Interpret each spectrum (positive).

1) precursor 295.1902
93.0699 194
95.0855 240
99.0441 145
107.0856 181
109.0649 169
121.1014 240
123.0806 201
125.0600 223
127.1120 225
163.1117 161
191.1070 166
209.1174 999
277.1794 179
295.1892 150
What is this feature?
Ion formula C17H27O4+; adduct and structure open. (p = 1.00). Retention 3.7 min.
Annotated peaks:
  93.0699 C7H9+
  95.0855 C7H11+
  99.0441 C5H7O2+
  107.0856 C8H11+
  109.0649 C7H9O+
  121.1014 C9H13+
  123.0806 C8H11O+
  125.0600 C7H9O2+
  127.1120 C8H15O+
  163.1117 C11H15O+
  191.1070 C12H15O2+
  209.1174 C12H17O3+ (loss of C5H10O)
  277.1794 C17H25O3+ (loss of H2O)
  295.1892 C17H27O4+ (precursor)

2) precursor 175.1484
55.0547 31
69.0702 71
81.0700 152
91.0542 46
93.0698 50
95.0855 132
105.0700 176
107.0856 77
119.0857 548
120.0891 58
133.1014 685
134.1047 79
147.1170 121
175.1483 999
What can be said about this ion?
Ion formula C13H19+; adduct and structure open. (p = 1.00). Retention 3.7 min.
Annotated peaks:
  55.0547 C4H7+
  69.0702 C5H9+
  81.0700 C6H9+ (loss of C7H10)
  91.0542 C7H7+ (loss of C6H12)
  93.0698 C7H9+ (loss of C6H10)
  95.0855 C7H11+ (loss of C6H8)
  105.0700 C8H9+ (loss of C5H10)
  107.0856 C8H11+ (loss of C5H8)
  119.0857 C9H11+ (loss of C4H8)
  133.1014 C10H13+ (loss of C3H6)
  147.1170 C11H15+ (loss of C2H4)
  175.1483 C13H19+ (precursor)
Structure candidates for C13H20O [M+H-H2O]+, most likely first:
  12% 2,5,5-trimethyl-1,3,6,7-tetrahydronaphthalen-2-ol, CC1(O)CC=C2C(=CCCC2(C)C)C1
  3% CC1=CC2=CC(O)CC(C)(C)C2CC1 (in silico)
  85% other

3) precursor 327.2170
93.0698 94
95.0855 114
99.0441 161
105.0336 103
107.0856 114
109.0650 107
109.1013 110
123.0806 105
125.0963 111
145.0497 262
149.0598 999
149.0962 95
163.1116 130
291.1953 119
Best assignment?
C18H31O5+; most likely C18H30O5 as [M+H]+. No structure assigned. (p = 0.91). Retention 3.7 min.
Annotated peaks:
  93.0698 C7H9+
  95.0855 C7H11+
  99.0441 C5H7O2+
  105.0336 C7H5O+
  107.0856 C8H11+
  109.0650 C7H9O+
  109.1013 C8H13+
  123.0806 C8H11O+
  125.0963 C8H13O+
  145.0497 C6H9O4+
  149.0598 C9H9O2+
  149.0962 C10H13O+
  163.1116 C11H15O+
  291.1953 C18H27O3+ (loss of 2 H2O)

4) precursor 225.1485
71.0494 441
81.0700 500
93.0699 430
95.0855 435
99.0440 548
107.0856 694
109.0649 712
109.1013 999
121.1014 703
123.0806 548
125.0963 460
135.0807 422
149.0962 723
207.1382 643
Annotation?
Ion formula C13H21O3+; adduct and structure open. (p = 1.00). Retention 3.7 min.
Annotated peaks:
  71.0494 C4H7O+
  81.0700 C6H9+
  93.0699 C7H9+
  95.0855 C7H11+
  99.0440 C5H7O2+
  107.0856 C8H11+
  109.0649 C7H9O+
  109.1013 C8H13+
  121.1014 C9H13+
  123.0806 C8H11O+
  125.0963 C8H13O+
  135.0807 C9H11O+ (loss of C4H10O2)
  149.0962 C10H13O+ (loss of C3H8O2)
  207.1382 C13H19O2+ (loss of H2O)

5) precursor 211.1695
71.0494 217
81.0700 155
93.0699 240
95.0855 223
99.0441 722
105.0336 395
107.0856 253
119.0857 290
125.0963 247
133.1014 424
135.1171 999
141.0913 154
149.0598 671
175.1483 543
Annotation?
C13H23O2+; most likely C13H22O2 as [M+H]+. No structure assigned. (p = 0.99). Retention 3.7 min.
Annotated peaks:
  71.0494 C4H7O+
  81.0700 C6H9+
  93.0699 C7H9+
  95.0855 C7H11+
  99.0441 C5H7O2+
  107.0856 C8H11+
  125.0963 C8H13O+ (loss of C5H10O)
  133.1014 C10H13+ (loss of C3H10O2)
  135.1171 C10H15+ (loss of C3H8O2)
  141.0913 C8H13O2+ (loss of C5H10)
  175.1483 C13H19+ (loss of 2 H2O)

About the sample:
Organism: Homo sapiens
Instrument: Q Exactive
Study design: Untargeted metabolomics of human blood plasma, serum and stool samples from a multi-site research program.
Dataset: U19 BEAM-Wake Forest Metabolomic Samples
Tags: Serum, Plasma, Fecal
